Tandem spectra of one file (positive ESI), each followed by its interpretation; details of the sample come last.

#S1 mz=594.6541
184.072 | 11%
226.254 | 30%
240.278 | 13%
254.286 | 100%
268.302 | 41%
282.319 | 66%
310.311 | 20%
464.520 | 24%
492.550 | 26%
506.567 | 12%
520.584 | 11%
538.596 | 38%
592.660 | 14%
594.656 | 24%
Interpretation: The ion is C40H84NO+. (p = 0.96). tR 487 s.
Fragment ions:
226.254 C15H32N+
254.286 C17H36N+
268.302 C18H38N+
282.319 C19H40N+
464.520 C32H66N+
492.550 C34H70N+
506.567 C35H72N+
520.584 C36H74N+
538.596 C36H76NO+
594.656 C40H84NO+ (precursor)

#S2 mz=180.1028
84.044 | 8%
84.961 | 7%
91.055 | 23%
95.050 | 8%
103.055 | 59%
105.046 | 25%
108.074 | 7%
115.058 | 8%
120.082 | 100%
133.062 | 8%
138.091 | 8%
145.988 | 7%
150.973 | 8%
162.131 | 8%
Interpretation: C10H14NO2+; most likely C10H13NO2 as [M+H]+. No structure assigned. (p = 0.98). tR 138 s.
Fragment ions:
84.044 C4H6NO+
91.055 C7H7+
95.050 C6H7O+
103.055 C8H7+
120.082 C8H10N+
138.091 C8H12NO+

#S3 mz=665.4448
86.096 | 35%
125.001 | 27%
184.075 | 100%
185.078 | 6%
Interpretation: The ion is C33H66N2O9P+. Class: Glycerophospholipids. (p = 0.97). tR 198 s.
Fragment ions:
86.096 C5H12N+

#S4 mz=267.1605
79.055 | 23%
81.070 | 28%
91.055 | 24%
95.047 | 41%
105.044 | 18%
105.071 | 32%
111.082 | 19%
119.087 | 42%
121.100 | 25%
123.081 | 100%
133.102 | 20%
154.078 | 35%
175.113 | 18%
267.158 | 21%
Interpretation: The ion is C15H23O4+. (p = 0.97). tR 146 s.
Fragment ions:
79.055 C6H7+
81.070 C6H9+
91.055 C7H7+
105.071 C8H9+
111.082 C7H11O+
119.087 C9H11+
121.100 C9H13+
123.081 C8H11O+
133.102 C10H13+
175.113 C12H15O+
267.158 C15H23O4+ (precursor)

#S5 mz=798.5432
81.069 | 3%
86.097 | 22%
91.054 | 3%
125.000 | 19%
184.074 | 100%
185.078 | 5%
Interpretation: The ion is C45H78NNaO7P+. Class: Glycerophospholipids. This ion alone may not settle the call. (p = 0.90). tR 259 s.
Fragment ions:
86.097 C5H12N+

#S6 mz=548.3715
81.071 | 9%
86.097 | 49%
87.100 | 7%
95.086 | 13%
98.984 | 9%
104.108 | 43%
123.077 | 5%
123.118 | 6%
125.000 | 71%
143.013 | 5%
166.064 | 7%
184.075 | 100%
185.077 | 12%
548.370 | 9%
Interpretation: [M+H]+ of LPC 20:2, C28H54NO7P (rule-based lipid annotation). tR 188 s.
Fragment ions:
81.071 C6H9+
86.097 C5H12N+
95.086 C7H11+
98.984 H4O4P+
104.108 C5H14NO+
123.118 C9H15+

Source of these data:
Source: Mus musculus
Instrument: maXis
Study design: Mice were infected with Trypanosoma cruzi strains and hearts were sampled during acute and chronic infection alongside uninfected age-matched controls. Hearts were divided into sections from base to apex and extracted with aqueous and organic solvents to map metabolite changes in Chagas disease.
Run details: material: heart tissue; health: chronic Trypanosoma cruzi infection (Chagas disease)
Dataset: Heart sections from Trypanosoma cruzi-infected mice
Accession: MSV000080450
